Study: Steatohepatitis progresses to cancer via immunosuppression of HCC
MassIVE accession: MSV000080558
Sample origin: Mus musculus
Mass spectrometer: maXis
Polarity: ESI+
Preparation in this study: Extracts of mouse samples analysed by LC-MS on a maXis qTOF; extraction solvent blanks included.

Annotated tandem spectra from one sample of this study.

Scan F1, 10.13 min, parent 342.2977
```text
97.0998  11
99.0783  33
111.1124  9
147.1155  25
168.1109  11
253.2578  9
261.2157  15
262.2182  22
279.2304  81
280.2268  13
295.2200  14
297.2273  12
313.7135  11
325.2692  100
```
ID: Composition C20H40NO3+; not identified further. Confidence 0.95.
Assigned peaks: 97.0998 C7H13+; 99.0783 C6H11O+; 147.1155 C11H15+ (loss of C9H25NO3); 279.2304 C18H31O2+ (loss of C2H9NO); 280.2268 C17H30NO2+ (loss of C3H10O); 325.2692 C20H37O3+ (loss of NH3)

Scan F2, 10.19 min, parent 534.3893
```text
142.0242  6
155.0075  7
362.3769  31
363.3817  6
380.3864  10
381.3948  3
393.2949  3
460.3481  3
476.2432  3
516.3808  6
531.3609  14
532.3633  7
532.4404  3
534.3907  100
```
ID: Formula only (level 4): C28H56NO6P, [M+H]+.
Assigned peaks: 142.0242 C2H9NO4P+; 155.0075 C3H8O5P+; 362.3769 C25H48N+ (loss of C3H9O6P); 380.3864 C25H50NO+ (loss of C3H7O5P); 460.3481 C25H51NO4P+ (loss of C3H6O2); 516.3808 C28H55NO5P+ (loss of H2O); 534.3907 C28H57NO6P+ precursor

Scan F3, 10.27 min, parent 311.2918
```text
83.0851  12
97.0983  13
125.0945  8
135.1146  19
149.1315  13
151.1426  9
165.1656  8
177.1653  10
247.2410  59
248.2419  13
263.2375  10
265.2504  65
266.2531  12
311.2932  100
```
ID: Likely formula C20H38O2 ([M+H]+, ion C20H39O2+). Likely class: Fatty Acyls. Confidence 0.94.
Assigned peaks: 83.0851 C6H11+; 125.0945 C8H13O+ (loss of C12H26O); 135.1146 C10H15+ (loss of C10H24O2); 149.1315 C11H17+ (loss of C9H22O2); 247.2410 C18H31+ (loss of C2H8O2); 265.2504 C18H33O+ (loss of C2H6O)

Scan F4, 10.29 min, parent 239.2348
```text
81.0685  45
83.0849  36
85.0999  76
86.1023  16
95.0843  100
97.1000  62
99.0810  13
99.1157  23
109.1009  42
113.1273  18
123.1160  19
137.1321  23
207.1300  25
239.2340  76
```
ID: Composition C16H31O+; not identified further. Possibly formed in the source. Confidence 1.00.
Assigned peaks: 81.0685 C6H9+ (loss of C10H22O); 83.0849 C6H11+ (loss of C10H20O); 85.0999 C6H13+ (loss of C10H18O); 95.0843 C7H11+ (loss of C9H20O); 97.1000 C7H13+ (loss of C9H18O); 99.0810 C6H11O+ (loss of C10H20); 99.1157 C7H15+ (loss of C9H16O); 109.1009 C8H13+ (loss of C8H18O); 123.1160 C9H15+ (loss of C7H16O); 137.1321 C10H17+ (loss of C6H14O); 239.2340 C16H31O+ precursor

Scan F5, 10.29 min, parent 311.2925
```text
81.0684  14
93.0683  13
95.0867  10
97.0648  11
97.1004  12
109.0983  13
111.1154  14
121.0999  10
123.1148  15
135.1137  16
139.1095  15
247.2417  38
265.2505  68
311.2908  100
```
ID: Likely formula C20H38O2 ([M+H]+, ion C20H39O2+). Likely class: Fatty Acyls. Confidence 0.94.
Assigned peaks: 81.0684 C6H9+; 93.0683 C7H9+; 97.0648 C6H9O+; 97.1004 C7H13+; 111.1154 C8H15+; 121.0999 C9H13+ (loss of C11H26O2); 123.1148 C9H15+ (loss of C11H24O2); 139.1095 C9H15O+ (loss of C11H24O); 247.2417 C18H31+ (loss of C2H8O2); 265.2505 C18H33O+ (loss of C2H6O); 311.2908 C20H39O2+ precursor

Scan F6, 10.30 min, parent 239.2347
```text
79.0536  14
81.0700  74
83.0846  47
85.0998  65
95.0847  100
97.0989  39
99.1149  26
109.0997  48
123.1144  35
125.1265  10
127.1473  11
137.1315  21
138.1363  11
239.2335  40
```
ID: Composition C16H31O+; not identified further. Likely class: Fatty Acyls. Possibly formed in the source. Confidence 1.00.
Assigned peaks: 79.0536 C6H7+ (loss of C10H24O); 81.0700 C6H9+ (loss of C10H22O); 83.0846 C6H11+ (loss of C10H20O); 85.0998 C6H13+ (loss of C10H18O); 95.0847 C7H11+ (loss of C9H20O); 97.0989 C7H13+ (loss of C9H18O); 99.1149 C7H15+ (loss of C9H16O); 109.0997 C8H13+ (loss of C8H18O); 123.1144 C9H15+ (loss of C7H16O); 127.1473 C9H19+ (loss of C7H12O); 137.1315 C10H17+ (loss of C6H14O); 239.2335 C16H31O+ precursor

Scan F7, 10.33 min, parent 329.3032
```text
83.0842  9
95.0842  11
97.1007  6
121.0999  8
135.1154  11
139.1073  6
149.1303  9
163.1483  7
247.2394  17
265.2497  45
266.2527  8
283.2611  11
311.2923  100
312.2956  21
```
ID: Level 3: related to the [M+H]+ ion of Methyl 12-hydroxyoctadecanoate, CCCCCCC(O)CCCCCCCCCCC(=O)OC, with +CH2 (+14.0157 Da). That gives C20H40O3 ([M+H]+). Probably one more CH2 (methylated form or homolog); the site is not known. The link is tentative.
Assigned peaks: 83.0842 C6H11+; 95.0842 C7H11+; 97.1007 C7H13+; 121.0999 C9H13+; 135.1154 C10H15+ (loss of C10H26O3); 149.1303 C11H17+ (loss of C9H24O3); 247.2394 C18H31+ (loss of C2H10O3); 265.2497 C18H33O+ (loss of C2H8O2); 311.2923 C20H39O2+ (loss of H2O)

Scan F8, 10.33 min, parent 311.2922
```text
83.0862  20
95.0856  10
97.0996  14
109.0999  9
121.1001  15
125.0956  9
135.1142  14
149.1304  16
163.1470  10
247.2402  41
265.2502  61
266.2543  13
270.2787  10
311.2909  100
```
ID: Likely formula C20H38O2 ([M+H]+, ion C20H39O2+). Likely class: Fatty Acyls. Confidence 0.97.
Assigned peaks: 83.0862 C6H11+; 95.0856 C7H11+; 97.0996 C7H13+; 109.0999 C8H13+; 121.1001 C9H13+ (loss of C11H26O2); 125.0956 C8H13O+ (loss of C12H26O); 135.1142 C10H15+ (loss of C10H24O2); 149.1304 C11H17+ (loss of C9H22O2); 163.1470 C12H19+ (loss of C8H20O2); 247.2402 C18H31+ (loss of C2H8O2); 265.2502 C18H33O+ (loss of C2H6O); 311.2909 C20H39O2+ precursor

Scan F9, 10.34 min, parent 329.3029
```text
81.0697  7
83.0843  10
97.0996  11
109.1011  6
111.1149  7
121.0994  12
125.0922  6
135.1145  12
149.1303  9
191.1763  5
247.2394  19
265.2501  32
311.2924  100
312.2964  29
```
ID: Level 3: related to the [M+H]+ ion of Methyl 12-hydroxyoctadecanoate, CCCCCCC(O)CCCCCCCCCCC(=O)OC, with +CH2 (+14.0157 Da). Formula C20H40O3, [M+H]+. Suggests one more CH2 (methylated form or homolog). Treat the relationship as a lead only.
Assigned peaks: 81.0697 C6H9+; 83.0843 C6H11+; 97.0996 C7H13+; 109.1011 C8H13+; 111.1149 C8H15+; 121.0994 C9H13+; 135.1145 C10H15+ (loss of C10H26O3); 149.1303 C11H17+ (loss of C9H24O3); 247.2394 C18H31+ (loss of C2H10O3); 265.2501 C18H33O+ (loss of C2H8O2); 311.2924 C20H39O2+ (loss of H2O)

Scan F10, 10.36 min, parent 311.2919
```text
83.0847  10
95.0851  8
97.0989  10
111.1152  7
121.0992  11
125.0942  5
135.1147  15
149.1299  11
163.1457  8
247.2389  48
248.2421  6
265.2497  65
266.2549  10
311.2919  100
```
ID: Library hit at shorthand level: FA 18:1 ethyl ester | C20H38O2 | [M+H]+. Possibly an in-source product of F7.
Assigned peaks: 83.0847 C6H11+; 95.0851 C7H11+; 97.0989 C7H13+; 111.1152 C8H15+; 121.0992 C9H13+ (loss of C11H26O2); 125.0942 C8H13O+ (loss of C12H26O); 135.1147 C10H15+ (loss of C10H24O2); 149.1299 C11H17+ (loss of C9H22O2); 163.1457 C12H19+ (loss of C8H20O2); 247.2389 C18H31+ (loss of C2H8O2); 265.2497 C18H33O+ (loss of C2H6O); 311.2919 C20H39O2+ precursor

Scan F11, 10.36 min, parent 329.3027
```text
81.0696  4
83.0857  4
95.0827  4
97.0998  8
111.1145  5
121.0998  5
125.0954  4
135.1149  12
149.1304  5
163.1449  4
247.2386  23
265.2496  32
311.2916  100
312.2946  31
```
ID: Likely formula C20H40O3 ([M+H]+, ion C20H41O3+). Likely class: Fatty Acyls. Confidence 1.00.
Assigned peaks: 83.0857 C6H11+; 97.0998 C7H13+; 111.1145 C8H15+; 121.0998 C9H13+; 125.0954 C8H13O+; 135.1149 C10H15+ (loss of C10H26O3); 149.1304 C11H17+ (loss of C9H24O3); 247.2386 C18H31+ (loss of C2H10O3); 265.2496 C18H33O+ (loss of C2H8O2); 311.2916 C20H39O2+ (loss of H2O)
Possible structures for C20H40O3 [M+H]+ (probability): ethyl 12-hydroxyoctadecanoate, CCCCCCC(O)CCCCCCCCCCC(=O)OCC (0.09); ethyl 10-hydroxyoctadecanoate, CCCCCCCCC(O)CCCCCCCCC(=O)OCC (0.07); ethyl 9-hydroxyoctadecanoate, CCCCCCCCCC(O)CCCCCCCC(=O)OCC (0.06); something else (0.78)

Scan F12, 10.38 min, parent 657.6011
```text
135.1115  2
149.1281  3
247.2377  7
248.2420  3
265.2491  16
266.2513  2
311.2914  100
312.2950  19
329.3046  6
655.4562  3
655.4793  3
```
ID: Composition C40H81O6+; not identified further. Likely class: Fatty Acyls. Confidence 0.99.
Assigned peaks: 247.2377 C18H31+; 265.2491 C18H33O+; 311.2914 C20H39O2+; 329.3046 C20H41O3+

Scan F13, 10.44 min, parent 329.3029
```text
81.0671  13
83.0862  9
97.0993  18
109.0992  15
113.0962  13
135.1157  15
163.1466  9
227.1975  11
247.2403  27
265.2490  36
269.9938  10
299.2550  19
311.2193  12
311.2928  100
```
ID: Composition C20H41O3+; not identified further. Confidence 0.98.
Assigned peaks: 83.0862 C6H11+; 97.0993 C7H13+; 109.0992 C8H13+; 113.0962 C7H13O+; 135.1157 C10H15+ (loss of C10H26O3); 163.1466 C12H19+ (loss of C8H22O3); 227.1975 C14H27O2+ (loss of C6H14O); 247.2403 C18H31+ (loss of C2H10O3); 265.2490 C18H33O+ (loss of C2H8O2); 299.2550 C18H35O3+ (loss of C2H6); 311.2928 C20H39O2+ (loss of H2O)

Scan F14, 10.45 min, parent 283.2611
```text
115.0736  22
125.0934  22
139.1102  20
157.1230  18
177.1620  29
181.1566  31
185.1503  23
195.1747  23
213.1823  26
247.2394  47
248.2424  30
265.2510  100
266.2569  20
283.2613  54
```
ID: Composition C18H35O2+; not identified further. Confidence 1.00.
Assigned peaks: 115.0736 C6H11O2+ (loss of C12H24); 125.0934 C8H13O+ (loss of C10H22O); 139.1102 C9H15O+ (loss of C9H20O); 181.1566 C12H21O+ (loss of C6H14O); 185.1503 C11H21O2+ (loss of C7H14); 213.1823 C13H25O2+ (loss of C5H10); 247.2394 C18H31+ (loss of 2 H2O); 265.2510 C18H33O+ (loss of H2O); 283.2613 C18H35O2+ precursor

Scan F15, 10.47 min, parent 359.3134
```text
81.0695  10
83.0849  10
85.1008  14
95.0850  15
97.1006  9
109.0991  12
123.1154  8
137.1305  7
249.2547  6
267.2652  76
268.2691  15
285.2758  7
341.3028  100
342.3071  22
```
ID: Level 3: C21H42O4 | [M+H]+ | MG 18:0 or isomer. (monoacylglycerol).
Assigned peaks: 81.0695 C6H9+; 83.0849 C6H11+; 85.1008 C6H13+; 95.0850 C7H11+; 97.1006 C7H13+; 109.0991 C8H13+; 123.1154 C9H15+; 137.1305 C10H17+; 249.2547 C18H33+ (loss of C3H10O4); 267.2652 C18H35O+ (loss of C3H8O3); 285.2758 C18H37O2+ (loss of C3H6O2); 341.3028 C21H41O3+ (loss of H2O)

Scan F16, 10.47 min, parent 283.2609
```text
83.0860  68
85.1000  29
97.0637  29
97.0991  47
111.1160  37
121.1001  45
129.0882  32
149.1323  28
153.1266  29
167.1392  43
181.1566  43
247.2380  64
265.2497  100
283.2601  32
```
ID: Composition C18H35O2+; not identified further. Confidence 1.00.
Assigned peaks: 83.0860 C6H11+; 85.1000 C6H13+ (loss of C12H22O2); 97.0637 C6H9O+ (loss of C12H26O); 97.0991 C7H13+ (loss of C11H22O2); 111.1160 C8H15+ (loss of C10H20O2); 121.1001 C9H13+ (loss of C9H22O2); 129.0882 C7H13O2+ (loss of C11H22); 149.1323 C11H17+ (loss of C7H18O2); 153.1266 C10H17O+ (loss of C8H18O); 181.1566 C12H21O+ (loss of C6H14O); 247.2380 C18H31+ (loss of 2 H2O); 265.2497 C18H33O+ (loss of H2O); 283.2601 C18H35O2+ precursor

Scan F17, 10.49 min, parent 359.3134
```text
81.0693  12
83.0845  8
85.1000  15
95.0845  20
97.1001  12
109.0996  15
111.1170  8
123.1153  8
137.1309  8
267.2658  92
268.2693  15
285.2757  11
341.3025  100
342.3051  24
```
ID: Tentative: MG 18:0 (C21H42O4, [M+H]+). Branching and the place of the chain on the backbone are not determined.
Assigned peaks: 81.0693 C6H9+; 83.0845 C6H11+; 85.1000 C6H13+; 95.0845 C7H11+; 97.1001 C7H13+; 109.0996 C8H13+; 111.1170 C8H15+; 123.1153 C9H15+; 137.1309 C10H17+; 267.2658 C18H35O+ (loss of C3H8O3); 285.2757 C18H37O2+ (loss of C3H6O2); 341.3025 C21H41O3+ (loss of H2O)

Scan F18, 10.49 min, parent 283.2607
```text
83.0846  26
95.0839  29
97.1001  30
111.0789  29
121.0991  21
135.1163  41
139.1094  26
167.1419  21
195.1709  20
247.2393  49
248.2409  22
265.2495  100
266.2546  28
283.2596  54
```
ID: Composition C18H35O2+; not identified further. Confidence 1.00.
Assigned peaks: 83.0846 C6H11+; 95.0839 C7H11+ (loss of C11H24O2); 97.1001 C7H13+ (loss of C11H22O2); 111.0789 C7H11O+ (loss of C11H24O); 121.0991 C9H13+ (loss of C9H22O2); 135.1163 C10H15+ (loss of C8H20O2); 139.1094 C9H15O+ (loss of C9H20O); 167.1419 C11H19O+ (loss of C7H16O); 195.1709 C13H23O+ (loss of C5H12O); 247.2393 C18H31+ (loss of 2 H2O); 265.2495 C18H33O+ (loss of H2O); 283.2596 C18H35O2+ precursor

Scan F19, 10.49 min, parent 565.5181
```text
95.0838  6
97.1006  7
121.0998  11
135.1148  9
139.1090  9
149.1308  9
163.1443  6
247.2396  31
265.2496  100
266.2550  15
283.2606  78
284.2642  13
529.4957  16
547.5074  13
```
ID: Composition C36H69O4+; not identified further. Confidence 1.00.
Assigned peaks: 95.0838 C7H11+; 97.1006 C7H13+; 121.0998 C9H13+; 135.1148 C10H15+; 139.1090 C9H15O+; 149.1308 C11H17+; 247.2396 C18H31+; 265.2496 C18H33O+; 283.2606 C18H35O2+; 529.4957 C36H65O2+ (loss of 2 H2O); 547.5074 C36H67O3+ (loss of H2O)

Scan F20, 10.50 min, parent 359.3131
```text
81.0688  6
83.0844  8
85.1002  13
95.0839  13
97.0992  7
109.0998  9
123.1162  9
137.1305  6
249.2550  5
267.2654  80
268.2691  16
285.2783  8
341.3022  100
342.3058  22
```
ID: Composition C21H43O4+; not identified further. Likely class: Glycerolipids. Confidence 1.00.
Assigned peaks: 81.0688 C6H9+; 83.0844 C6H11+; 85.1002 C6H13+; 95.0839 C7H11+; 97.0992 C7H13+; 109.0998 C8H13+; 123.1162 C9H15+; 137.1305 C10H17+; 249.2550 C18H33+ (loss of C3H10O4); 267.2654 C18H35O+ (loss of C3H8O3); 285.2783 C18H37O2+ (loss of C3H6O2); 341.3022 C21H41O3+ (loss of H2O)
